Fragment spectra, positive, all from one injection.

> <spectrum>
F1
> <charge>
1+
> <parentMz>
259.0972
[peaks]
peak 161.0598 274 (C10H9O2+); peak 173.0650 268
peak 177.0539 285 (C10H9O3+); peak 185.0601 182 (C12H9O2+)
peak 189.0540 648 (C11H9O3+); peak 201.0559 643 (C12H9O3+)
peak 202.0275 219; peak 205.0483 1055 (C11H9O4+)
peak 213.0566 187; peak 217.0494 916 (C12H9O4+)
peak 217.0879 248; peak 227.0688 551 (C14H11O3+)
peak 229.0499 1377 (C13H9O4+); peak 230.0532 187
peak 231.1050 222; peak 243.0942 179
peak 244.0701 190; peak 259.0968 10000 (C15H15O4+ (precursor))
Assignment: Likely formula C15H14O4 ([M+H]+, ion C15H15O4+). RT = 0.3 min

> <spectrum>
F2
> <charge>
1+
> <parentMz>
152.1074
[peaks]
peak 120.8377 1169; peak 121.0646 7852 (C8H9O+)
peak 122.0716 597; peak 122.8297 406
peak 123.0453 525; peak 134.9399 549
peak 152.1076 10000 (C9H14NO+ (precursor))
Assignment: The ion is C9H14NO+. RT = 0.4 min

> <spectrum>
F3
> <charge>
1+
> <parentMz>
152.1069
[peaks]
peak 103.0533 292; peak 121.0653 10000 (C8H9O+)
peak 122.0706 1271; peak 123.0458 267
peak 128.0243 483; peak 134.9410 216
peak 146.0252 318; peak 152.1055 5552 (C9H14NO+ (precursor))
Assignment: The ion is C9H14NO+. RT = 0.5 min

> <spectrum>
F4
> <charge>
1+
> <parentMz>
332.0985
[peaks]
peak 85.0283 376; peak 101.0204 338
peak 105.0339 10000 (C7H5O+); peak 106.0345 406
peak 119.0334 291; peak 123.0437 2224 (C7H7O2+)
peak 129.0199 713; peak 147.0302 1020
peak 149.0614 1395; peak 165.0381 414 (C5H9O6+)
peak 175.0211 414; peak 193.0389 353
peak 218.0855 307; peak 269.0618 291
peak 297.0636 6812; peak 299.0656 338
peak 314.1472 291; peak 315.0640 353
Assignment: Likely formula C13H14O9 ([M+NH4]+, ion C13H18NO9+). RT = 1.1 min.
Possible structures for C13H14O9 [M+NH4]+ (probability): 2-benzoyloxy-3,4,5-trihydroxyhexanedioic acid, O=C(OC(C(=O)O)C(O)C(O)C(O)C(=O)O)c1ccccc1 0.50; O=C(OC(C(O)C(=O)O)C(O)C(O)C(=O)O)c1ccccc1 (in silico) 0.04; something else 0.46

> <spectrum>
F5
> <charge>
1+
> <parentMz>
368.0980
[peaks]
peak 85.0280 674 (C4H5O2+); peak 95.0514 206
peak 121.0335 275; peak 121.0850 200
peak 132.0429 237; peak 135.1217 218
peak 135.9717 200; peak 147.0472 287
peak 151.1096 256; peak 160.0352 256
peak 178.0494 1366 (C9H8NO3+); peak 188.0340 343
peak 205.9843 374; peak 206.0450 10000 (C10H8NO4+)
peak 207.0525 674; peak 331.0203 231
peak 344.7797 218; peak 368.1031 1516
Assignment: Likely formula C16H17NO9 ([M+H]+, ion C16H18NO9+). RT = 1.2 min.
Possible structures for C16H17NO9 [M+H]+ (probability): Xanthurenate-8-O-glucoside, O=C(O)c1cc(O)c2cccc(OC3OC(CO)C(O)C(O)C3O)c2n1 0.16; something else 0.84

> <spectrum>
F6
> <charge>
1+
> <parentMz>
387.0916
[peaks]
peak 105.0331 573 (C7H5O+); peak 123.0386 217
peak 145.0286 1628 (C9H5O2+); peak 146.0335 287
peak 147.0477 252; peak 149.0591 454 (C9H9O2+)
peak 177.0238 266; peak 177.0554 10000 (C10H9O3+)
peak 178.0559 1216; peak 215.0195 252
peak 216.0537 307; peak 231.0630 293
peak 255.0399 266; peak 283.0755 287
peak 305.1653 252; peak 343.0996 328
peak 385.1191 370; peak 387.0909 4375 (C16H19O11+ (precursor))
Assignment: Likely formula C16H18O11 ([M+H]+, ion C16H19O11+). RT = 1.3 min.
Possible structures for C16H18O11 [M+H]+ (probability): O-Feruloylgalactaric acid, COc1cc(C=CC(=O)OC(C(=O)O)C(O)C(O)C(O)C(=O)O)ccc1O 0.30; something else 0.70

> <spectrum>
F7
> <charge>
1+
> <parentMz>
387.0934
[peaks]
peak 107.0486 768 (C7H7O+); peak 113.0219 247
peak 134.0378 333; peak 145.0289 2008 (C9H5O2+)
peak 146.0357 103; peak 149.0594 249
peak 151.0421 137; peak 159.0291 228
peak 177.0093 196; peak 177.0552 10000 (C10H9O3+)
peak 178.0600 870; peak 209.0809 435 (C11H13O4+)
peak 233.0433 108; peak 233.0707 110
peak 237.0743 103; peak 251.0843 220
peak 363.0582 105; peak 385.1131 1088
Assignment: Likely formula C16H18O11 ([M+H]+, ion C16H19O11+). RT = 1.5 min.
Possible structures for C16H18O11 [M+H]+ (probability): O-Feruloylgalactaric acid, COc1cc(C=CC(=O)OC(C(=O)O)C(O)C(O)C(O)C(=O)O)ccc1O 0.30; something else 0.70

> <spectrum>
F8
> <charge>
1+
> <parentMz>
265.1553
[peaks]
peak 89.1070 274 (C4H13N2+); peak 115.0858 147 (C5H11N2O+)
peak 117.0331 455 (C8H5O+); peak 134.0333 105
peak 145.0285 2435 (C9H5O2+); peak 146.0325 192
peak 149.0600 445 (C9H9O2+); peak 177.0147 104
peak 177.0551 10000 (C10H9O3+ feruloyl acylium); peak 178.0595 733
peak 248.1297 989 (C14H18NO3+); peak 265.1550 8652 (C14H21N2O3+ (precursor))
Assignment: Neutral formula C14H20N2O3 ([M+H]+); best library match Feruloylputrescine, SMILES COc1cc(C=CC(=O)NCCCCN)ccc1O. Class: Phenylpropanoids and polyketides / Cinnamic acids and derivatives. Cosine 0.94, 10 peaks. RT = 1.5 min

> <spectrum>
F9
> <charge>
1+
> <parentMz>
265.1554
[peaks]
peak 89.1066 386 (C4H13N2+); peak 90.1070 113
peak 115.0896 212; peak 117.0332 419 (C8H5O+)
peak 145.0289 1908 (C9H5O2+); peak 146.0322 146
peak 149.0616 330; peak 177.0548 9546 (C10H9O3+ feruloyl acylium)
peak 178.0578 914; peak 248.1281 833 (C14H18NO3+)
peak 265.1548 10000 (C14H21N2O3+ (precursor))
Assignment: Neutral formula C14H20N2O3 ([M+H]+); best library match Feruloylputrescine, SMILES COc1cc(C=CC(=O)NCCCCN)ccc1O. (Phenylpropanoids and polyketides > Cinnamic acids and derivatives). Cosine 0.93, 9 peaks. RT = 1.5 min

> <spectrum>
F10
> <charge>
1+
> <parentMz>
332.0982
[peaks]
peak 105.0331 10000 (C7H5O+); peak 106.0386 1121
peak 117.0311 417; peak 123.0435 847 (C7H7O2+)
peak 147.0305 822; peak 149.0594 3416 (C9H9O2+)
peak 151.1192 378; peak 153.0582 508
peak 169.1257 378; peak 171.1382 535
peak 252.8842 404; peak 269.0756 378
peak 279.0485 482 (C13H11O7+); peak 296.9999 404
peak 297.0582 3181 (C13H13O8+); peak 298.0631 1760
peak 315.0425 378; peak 315.0750 522
Assignment: Likely formula C13H14O9 ([M+NH4]+, ion C13H18NO9+). RT = 1.5 min.
Possible structures for C13H14O9 [M+NH4]+ (probability): 2-benzoyloxy-3,4,5-trihydroxyhexanedioic acid, O=C(OC(C(=O)O)C(O)C(O)C(O)C(=O)O)c1ccccc1 0.50; O=C(OC(C(O)C(=O)O)C(O)C(O)C(=O)O)c1ccccc1 (in silico) 0.04; something else 0.46

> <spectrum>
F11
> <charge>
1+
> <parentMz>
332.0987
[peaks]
peak 95.0482 222; peak 101.0230 376
peak 105.0330 10000 (C7H5O+); peak 106.0367 927
peak 123.0410 477; peak 130.0164 222
peak 147.0278 410 (C5H7O5+); peak 149.0605 1450 (C9H9O2+)
peak 161.0097 275; peak 168.9792 235
peak 193.0369 436; peak 251.0560 329
peak 267.0150 363; peak 279.0518 1826 (C13H11O7+)
peak 297.0626 2854 (C13H13O8+); peak 298.0719 605
peak 300.0595 235; peak 315.0707 806 (C13H15O9+)
Assignment: Likely formula C13H14O9 ([M+NH4]+, ion C13H18NO9+). RT = 1.6 min.
Possible structures for C13H14O9 [M+NH4]+ (probability): 2-benzoyloxy-3,4,5-trihydroxyhexanedioic acid, O=C(OC(C(=O)O)C(O)C(O)C(O)C(=O)O)c1ccccc1 0.50; O=C(OC(C(O)C(=O)O)C(O)C(O)C(=O)O)c1ccccc1 (in silico) 0.04; something else 0.46

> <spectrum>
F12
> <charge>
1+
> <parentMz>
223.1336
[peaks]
peak 81.0690 3564 (C6H9+); peak 105.0704 1577 (C8H9+)
peak 113.0213 1436; peak 119.0871 2629
peak 121.0652 1355 (C8H9O+); peak 121.1002 1266 (C9H13+)
peak 123.0424 1016; peak 145.0646 963 (C10H9O+)
peak 149.0597 10000 (C9H9O2+); peak 151.0760 1105 (C9H11O2+)
peak 159.1170 3601 (C12H15+); peak 163.1098 1203
peak 167.0697 9966 (C9H11O3+); peak 168.0731 1506
peak 177.1283 1426 (C12H17O+); peak 187.1141 2539
peak 205.1230 6060 (C13H17O2+); peak 223.1329 8022 (C13H19O3+ (precursor))
Assignment: The ion is C13H19O3+. RT = 1.8 min

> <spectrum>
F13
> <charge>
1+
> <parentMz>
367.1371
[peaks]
peak 83.0490 85; peak 119.0878 172
peak 127.0005 651 (C3H4NaO4+); peak 128.0019 131
peak 147.0441 420 (C9H7O2+); peak 167.0718 187
peak 179.1025 102 (C9H16NaO2+); peak 207.0642 180
peak 207.1396 204; peak 221.0899 90
peak 263.1260 2258; peak 264.1276 189
peak 275.0521 102; peak 305.0656 131
peak 305.1355 437 (C15H22NaO5+); peak 318.1485 92
peak 325.0628 129; peak 367.1373 10000 (C16H24NaO8+ (precursor))
Assignment: Likely formula C16H24O8 ([M+Na]+, ion C16H24NaO8+). Likely class: Carboxylic acids and derivatives. RT = 1.8 min

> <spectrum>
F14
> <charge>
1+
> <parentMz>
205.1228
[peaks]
peak 81.0712 1078 (C6H9+); peak 117.0710 1121 (C9H9+)
peak 119.0871 1915; peak 123.0436 2014 (C7H7O2+)
peak 129.0711 1021 (C10H9+); peak 131.0867 837 (C10H11+)
peak 133.1017 823 (C10H13+); peak 144.0938 1674
peak 145.0635 1759 (C10H9O+); peak 145.1011 1971 (C11H13+)
peak 149.0611 950; peak 157.1007 894 (C12H13+)
peak 159.1166 8882 (C12H15+); peak 160.1192 1191
peak 163.0798 880; peak 187.1145 2269
peak 188.1150 1163; peak 205.1233 10000 (C13H17O2+ (precursor))
Assignment: The ion is C13H17O2+. RT = 1.8 min

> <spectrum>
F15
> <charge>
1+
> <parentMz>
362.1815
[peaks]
peak 95.0855 1117 (C7H11+); peak 105.0691 1168 (C8H9+)
peak 119.0854 1570 (C9H11+); peak 123.1177 978 (C9H15+)
peak 125.0612 1095; peak 159.1175 3022 (C12H15+)
peak 163.0745 1022 (C10H11O2+); peak 167.0719 2744
peak 187.1146 1453; peak 205.1227 7461 (C13H17O2+)
peak 206.1302 847; peak 223.1333 10000 (C13H19O3+)
peak 224.1367 1292; peak 253.1112 847
peak 271.1216 942; peak 309.1357 1234
peak 327.1413 891 (C16H23O7+); peak 344.1515 1110
Assignment: The ion is C16H28NO8+. RT = 1.8 min

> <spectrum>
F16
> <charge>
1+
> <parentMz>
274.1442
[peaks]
peak 143.0728 71; peak 144.0824 587
peak 160.0772 92; peak 172.0754 1470 (C11H10NO+)
peak 173.0790 128; peak 174.0936 76
peak 188.0746 76; peak 190.0890 80
peak 200.0713 91; peak 202.0867 3501 (C12H12NO2+)
peak 203.0912 285; peak 216.1025 156 (C13H14NO2+)
peak 224.1077 280 (C15H14NO+); peak 226.0868 795 (C14H12NO2+)
peak 241.1096 123; peak 256.1338 2057 (C16H18NO2+)
peak 257.1387 356; peak 274.1439 10000 (C16H20NO3+ (precursor))
Assignment: Likely formula C16H19NO3 ([M+H]+, ion C16H20NO3+). Likely class: Quinolines and derivatives. RT = 1.8 min.
Possible structures (probability): COc1c(CC2OC2(C)C)c(=O)n(C)c2ccccc12 as [M+H]+ 0.14; Edulinine, COc1c(CC(O)C(C)(C)O)c(=O)n(C)c2ccccc12 as [M+H-H2O]+ 0.11; Orijanone, COc1c(CC(=O)C(C)C)c(=O)n(C)c2ccccc12 as [M+H]+ 0.11; COc1c2c(nc3c(C)cccc13)OC(C(C)(C)O)C2 as [M+H]+ (in silico) 0.06; something else 0.58

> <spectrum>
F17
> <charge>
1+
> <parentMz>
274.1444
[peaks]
peak 115.0534 84; peak 144.0810 368 (C10H10N+)
peak 160.0720 72; peak 172.0778 1051
peak 173.0788 128; peak 176.0718 103 (C10H10NO2+)
peak 188.0731 75; peak 202.0868 2413 (C12H12NO2+)
peak 203.0914 255; peak 216.1012 100 (C13H14NO2+)
peak 224.1065 367 (C15H14NO+); peak 226.0868 543 (C14H12NO2+)
peak 227.0893 120; peak 232.0973 85
peak 241.1103 109; peak 256.1348 1832 (C16H18NO2+)
peak 257.1350 389; peak 274.1446 10000 (C16H20NO3+ (precursor))
Assignment: Likely formula C16H19NO3 ([M+H]+, ion C16H20NO3+). Likely class: Quinolines and derivatives. RT = 1.9 min.
Possible structures (probability): COc1c(CC2OC2(C)C)c(=O)n(C)c2ccccc12 as [M+H]+ 0.14; Edulinine, COc1c(CC(O)C(C)(C)O)c(=O)n(C)c2ccccc12 as [M+H-H2O]+ 0.11; Orijanone, COc1c(CC(=O)C(C)C)c(=O)n(C)c2ccccc12 as [M+H]+ 0.11; COc1c2c(nc3c(C)cccc13)OC(C(C)(C)O)C2 as [M+H]+ (in silico) 0.06; something else 0.58

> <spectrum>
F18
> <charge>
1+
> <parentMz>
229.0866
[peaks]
peak 131.0502 215 (C9H7O+); peak 147.0437 157 (C9H7O2+)
peak 155.0864 163 (C12H11+); peak 158.9989 161
peak 159.0442 177 (C10H7O2+); peak 160.0470 140
peak 173.0578 122; peak 175.0383 1617 (C10H7O3+)
peak 186.0687 156; peak 187.0418 163
peak 187.0753 140 (C12H11O2+); peak 196.0490 222
peak 201.0529 135 (C12H9O3+); peak 211.0757 135 (C14H11O2+)
peak 213.0551 411 (C13H9O3+); peak 214.0591 341
peak 219.0121 108; peak 229.0870 10000 (C14H13O3+ (precursor))
Assignment: Likely formula C14H12O3 ([M+H]+, ion C14H13O3+). RT = 1.9 min

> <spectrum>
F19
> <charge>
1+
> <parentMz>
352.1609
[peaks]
peak 85.0272 2551 (C4H5O2+); peak 97.0271 1543 (C5H5O2+)
peak 98.9750 1666; peak 99.0457 2202
peak 105.0182 4731 (C3H5O4+); peak 127.0395 7222 (C6H7O3+)
peak 128.0440 1255; peak 145.0489 7612 (C6H9O4+)
peak 159.0307 2242; peak 189.0323 1605
peak 195.1026 2676 (C11H15O3+); peak 201.1029 1235
peak 231.0502 4238; peak 249.0606 10000 (C9H13O8+)
peak 250.0639 1296; peak 299.1087 2346
peak 305.0849 1296; peak 352.1631 3931 (C14H26NO9+ (precursor))
Assignment: The ion is C14H26NO9+. RT = 1.9 min

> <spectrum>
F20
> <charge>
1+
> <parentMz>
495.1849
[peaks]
peak 85.0307 155; peak 121.0986 337
peak 147.1179 213 (C11H15+); peak 158.9980 149
peak 191.1379 182; peak 203.0529 227 (C6H12NaO6+)
peak 207.1382 329 (C13H19O2+); peak 229.1150 412
peak 245.0623 450 (C8H14NaO7+); peak 251.0748 166
peak 289.0529 4556; peak 290.0593 616
peak 305.1050 210 (C9H21O11+); peak 311.1482 464
peak 347.1172 227; peak 451.2004 191
peak 492.1867 367; peak 495.1841 10000 (C22H32NaO11+ (precursor))
Assignment: Likely formula C22H32O11 ([M+Na]+, ion C22H32NaO11+). RT = 2.1 min

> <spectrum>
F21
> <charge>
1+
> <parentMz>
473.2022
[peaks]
peak 85.0278 1084 (C4H5O2+); peak 109.0985 498
peak 119.0902 515; peak 121.1008 912 (C9H13+)
peak 123.1172 3003 (C9H15+); peak 127.0405 900
peak 145.0502 800 (C6H9O4+); peak 147.1161 2216 (C11H15+)
peak 149.0959 444 (C10H13O+); peak 189.1279 2588 (C13H17O+)
peak 207.1390 6177 (C13H19O2+); peak 208.1406 1576
peak 225.1493 10000 (C13H21O3+); peak 226.1534 1256
peak 231.0450 966; peak 249.0596 527 (C9H13O8+)
peak 471.1943 551; peak 473.2079 699
Assignment: Likely formula C22H32O11 ([M+H]+, ion C22H33O11+). RT = 2.1 min

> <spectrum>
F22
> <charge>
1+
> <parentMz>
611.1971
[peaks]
peak 85.0275 1072 (C4H5O2+); peak 129.0536 777 (C6H9O3+)
peak 147.0659 1046 (C6H11O4+); peak 153.0177 1259 (C7H5O4+)
peak 177.0557 1357 (C10H9O3+); peak 178.0582 285
peak 195.0294 484 (C9H7O5+); peak 263.0522 316 (C13H11O6+)
peak 281.0649 392; peak 303.0864 10000 (C16H15O6+)
peak 304.0911 1616; peak 345.1006 531 (C11H21O12+)
peak 413.1218 445 (C22H21O8+); peak 431.1328 641 (C22H23O9+)
peak 449.1498 1918; peak 450.1468 322
peak 465.1435 1783; peak 466.1363 282
Assignment: Level 3: C28H34O15 | [M+H]+ | Hesperidin or isomer | COc1ccc(C2CC(=O)c3c(O)cc(OC4OC(COC5OC(C)C(O)C(O)C5O)C(O)C(O)C4O)cc3O2)cc1O The spectrum does not separate it from 7-[(2-O-alpha-L-Rhamnopyranosyl-beta-D-glucopyranosyl)oxy]-4',5-dihydroxy-3'-methoxyflavanone (COc1cc(C2CC(=O)c3c(O)cc(OC4OC(CO)C(O)C(O)C4OC4OC(C)C(O)C(O)C4O)cc3O2)ccc1O). Class: Flavonoids. RT = 2.1 min

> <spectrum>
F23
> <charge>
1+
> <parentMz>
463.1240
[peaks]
peak 298.0467 549; peak 300.0633 538
peak 313.0712 3311 (C17H13O6+); peak 314.0780 1633
peak 328.0585 1497; peak 338.0786 500
peak 343.0820 6494 (C18H15O7+); peak 344.0845 1405
peak 353.1021 704 (C20H17O6+); peak 367.0841 1453
peak 373.0943 586 (C19H17O8+); peak 397.0905 629 (C21H17O8+)
peak 409.0923 621 (C22H17O8+); peak 427.1033 2289 (C22H19O9+)
peak 428.1036 667; peak 445.1127 2225 (C22H21O10+)
peak 446.1133 663; peak 463.1248 10000 (C22H23O11+ (precursor))
Assignment: The ion is C22H23O11+. Likely class: Flavonoids. RT = 2.4 min

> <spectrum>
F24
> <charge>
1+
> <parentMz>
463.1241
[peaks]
peak 285.1483 217 (C18H21O3+); peak 311.0558 385 (C17H11O6+)
peak 313.0696 1467 (C17H13O6+); peak 314.0774 676
peak 327.0873 466 (C18H15O6+); peak 328.0619 699
peak 338.0788 219; peak 343.0820 2678 (C18H15O7+)
peak 344.0878 762; peak 367.0840 381 (C20H15O7+)
peak 373.0927 229 (C19H17O8+); peak 381.0965 231 (C21H17O7+)
peak 385.0922 219 (C20H17O8+); peak 397.0952 328
peak 427.1060 756; peak 428.1058 237
peak 445.1153 770 (C22H21O10+); peak 463.1238 10000 (C22H23O11+ (precursor))
Assignment: The ion is C22H23O11+. Likely class: Flavonoids. RT = 2.4 min

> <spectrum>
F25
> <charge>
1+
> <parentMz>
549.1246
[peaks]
peak 207.0634 656 (C11H11O4+); peak 298.0523 425
peak 313.0708 3450 (C17H13O6+); peak 314.0796 914
peak 325.0701 1368 (C18H13O6+); peak 327.0870 736 (C18H15O6+)
peak 328.0523 644; peak 341.0721 696 (C11H17O12+)
peak 343.0816 7695 (C18H15O7+); peak 344.0860 661
peak 367.0797 938 (C20H15O7+); peak 373.0910 506 (C19H17O8+)
peak 409.0967 627; peak 427.0998 477 (C22H19O9+)
peak 469.1137 621 (C24H21O10+); peak 487.1285 489
peak 531.1169 696 (C25H23O13+); peak 549.1235 10000 (C25H25O14+ (precursor))
Assignment: Likely formula C25H24O14 ([M+H]+, ion C25H25O14+). RT = 2.6 min

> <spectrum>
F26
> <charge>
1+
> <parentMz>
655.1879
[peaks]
peak 85.0280 311; peak 129.0517 267
peak 147.0648 294; peak 229.0892 128
peak 317.0280 207; peak 331.0467 221
peak 332.0548 684; peak 333.0524 392
peak 337.1033 142; peak 346.8658 128
peak 346.9809 135; peak 347.0759 10000 (C17H15O8+)
peak 348.0809 2402; peak 349.0786 217
peak 355.1212 123; peak 509.1305 1907 (C23H25O13+)
peak 510.1328 378; peak 655.1910 195 (C29H35O17+ (precursor))
Assignment: The ion is C29H35O17+. Likely class: Flavonoids. RT = 2.6 min

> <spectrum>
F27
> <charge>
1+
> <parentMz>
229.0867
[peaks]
peak 131.0486 98 (C9H7O+); peak 147.0438 355 (C9H7O2+)
peak 158.0640 84; peak 171.0416 92
peak 171.0786 124; peak 173.0610 118 (C11H9O2+)
peak 175.0387 1263 (C10H7O3+); peak 185.0609 118 (C12H9O2+)
peak 186.0680 258; peak 187.0385 689 (C11H7O3+)
peak 187.0769 210; peak 189.0528 94 (C11H9O3+)
peak 201.0512 144; peak 206.0668 106
peak 211.0760 202 (C14H11O2+); peak 213.0541 477 (C13H9O3+)
peak 214.0611 489; peak 229.0867 10000 (C14H13O3+ (precursor))
Assignment: The ion is C14H13O3+. RT = 3.6 min

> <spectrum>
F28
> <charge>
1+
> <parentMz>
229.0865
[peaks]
peak 117.0719 148; peak 131.0501 182 (C9H7O+)
peak 144.0580 98; peak 147.0439 110 (C9H7O2+)
peak 155.0874 130; peak 159.0433 208 (C10H7O2+)
peak 169.0664 221; peak 173.0578 174
peak 175.0394 1183 (C10H7O3+); peak 185.0597 146 (C12H9O2+)
peak 187.0398 521 (C11H7O3+); peak 201.0951 118
peak 204.9607 112; peak 208.0637 108
peak 211.0784 172; peak 213.0558 313 (C13H9O3+)
peak 214.0609 327; peak 229.0866 10000 (C14H13O3+ (precursor))
Assignment: Likely formula C14H12O3 ([M+H]+, ion C14H13O3+). RT = 3.6 min.
Possible structures for C14H12O3 [M+H]+ (probability): Seselin, CC1(C)C=Cc2c(ccc3ccc(=O)oc23)O1 0.18; Xanthyletin, CC1(C)C=Cc2cc3ccc(=O)oc3cc2O1 0.11; something else 0.71

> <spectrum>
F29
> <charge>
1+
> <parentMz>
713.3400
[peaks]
peak 125.0706 344 (C6H9N2O+); peak 126.0536 317
peak 159.0925 1456 (C10H11N2+); peak 212.1402 731
peak 256.1441 935 (C15H18N3O+); peak 284.1415 847 (C21H18N+)
peak 353.2009 287; peak 381.1956 596
peak 500.2649 486; peak 528.2613 457
peak 614.3185 387; peak 616.2815 390 (C32H38N7O6+)
peak 642.3013 569 (C34H40N7O6+); peak 643.3049 406
peak 685.3474 2834 (C36H45N8O6+); peak 686.3463 1241
peak 687.3474 301; peak 713.3392 10000 (C37H45N8O7+ (precursor))
Assignment: Likely formula C37H44N8O7 ([M+H]+, ion C37H45N8O7+). Likely class: Carboxylic acids and derivatives. RT = 3.9 min.
Possible structures for C37H44N8O7 [M+H]+ (probability): CC1NC(=O)CNC(=O)CNC(=O)C(Cc2ccccc2)NC(=O)C(Cc2c[nH]c3ccccc23)NC(=O)C2CCCN2C(=O)C2CCCN2C1=O (in silico) 0.21; something else 0.79

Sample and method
Species: Citrus sinensis
Acquired on: maXis 4G
Preparation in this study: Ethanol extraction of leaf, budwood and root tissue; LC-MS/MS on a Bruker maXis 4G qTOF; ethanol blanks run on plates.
Genotype: rootstock Sour Orange
Disease rating: 2.5
Setting: orchard grove
Material: Leaf
Health: Survivor
Strain: Parson Brown scion
Extract: ethanol
Title: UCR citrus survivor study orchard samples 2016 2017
